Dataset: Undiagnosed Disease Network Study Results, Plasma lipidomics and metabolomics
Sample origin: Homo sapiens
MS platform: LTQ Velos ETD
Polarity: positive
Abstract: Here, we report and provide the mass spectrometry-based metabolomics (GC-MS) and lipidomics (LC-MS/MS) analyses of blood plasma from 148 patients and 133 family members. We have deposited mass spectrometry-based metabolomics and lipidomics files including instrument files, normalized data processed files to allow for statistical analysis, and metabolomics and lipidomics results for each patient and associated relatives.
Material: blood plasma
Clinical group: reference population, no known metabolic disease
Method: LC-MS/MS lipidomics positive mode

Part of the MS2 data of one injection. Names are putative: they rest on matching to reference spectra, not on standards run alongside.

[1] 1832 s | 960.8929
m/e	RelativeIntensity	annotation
263.2675	2
575.6008	68
603.6146	64
631.6787	2
659.7432	37	C47H95+
661.7546	62	C47H97+
663.7375	100	C46H95O+
687.7387	71	C48H95O+
689.7471	7
925.8910	5
943.3613	4
944.0003	23
ID: Composition C61H118NO6+; not identified further. Class: Glycerolipids. Estimated probability 0.92.

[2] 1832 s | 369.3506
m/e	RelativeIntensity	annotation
95.0851	8	C7H11+
97.1007	3	C7H13+
107.0852	3	C8H11+
109.1009	10	C8H13+
111.1166	4	C8H15+
119.0853	2	C9H11+
121.1011	4	C9H13+
123.1166	5	C9H15+
133.1010	4	C10H13+
135.1167	14	C10H15+
137.1322	3	C10H17+
147.1167	18	C11H15+
149.1324	10	C11H17+
151.1481	2	C11H19+
161.1323	20	C12H17+
163.1479	5	C12H19+
175.1479	10	C13H19+
177.1634	2	C13H21+
189.1635	7	C14H21+
201.1636	4	C15H21+
203.1793	6	C15H23+
205.1946	3	C15H25+
215.1792	7	C16H23+
217.1944	3	C16H25+
219.2101	4	C16H27+
229.1943	4	C17H25+
233.2261	6	C17H29+
243.2105	6	C18H27+
245.2259	2	C18H29+
247.2418	3	C18H31+
257.2261	6	C19H29+
259.2416	7	C19H31+
273.2572	5	C20H33+
287.2731	5	C21H35+
327.0767	3
369.3510	100	C27H45+ (precursor)
ID: Composition C27H45+; not identified further. Class: Steroids and steroid derivatives. Estimated probability 1.00.

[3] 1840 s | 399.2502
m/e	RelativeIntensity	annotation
98.9839	9	H4O4P+
101.0594	3
101.0958	12	C6H13O+
111.0438	4
123.0413	3
124.9998	5	C2H6O4P+
129.0545	3
143.0103	19	C2H8O5P+
181.0839	2
183.0629	2
195.0992	2
199.0727	100	C6H16O5P+
213.0546	3
243.0988	4	C8H20O6P+
267.1199	6
296.2945	7
299.1614	21	C12H28O6P+
325.1615	2
353.3200	4
381.3141	4
ID: Tentative: Tri(butoxyethyl)phosphate (C18H39O7P, [M+H]+), CCCCOCCOP(=O)(OCCOCCCC)OCCOCCCC, or a close isomer. Belongs to Organic acids and derivatives > Organic phosphoric acids and derivatives.
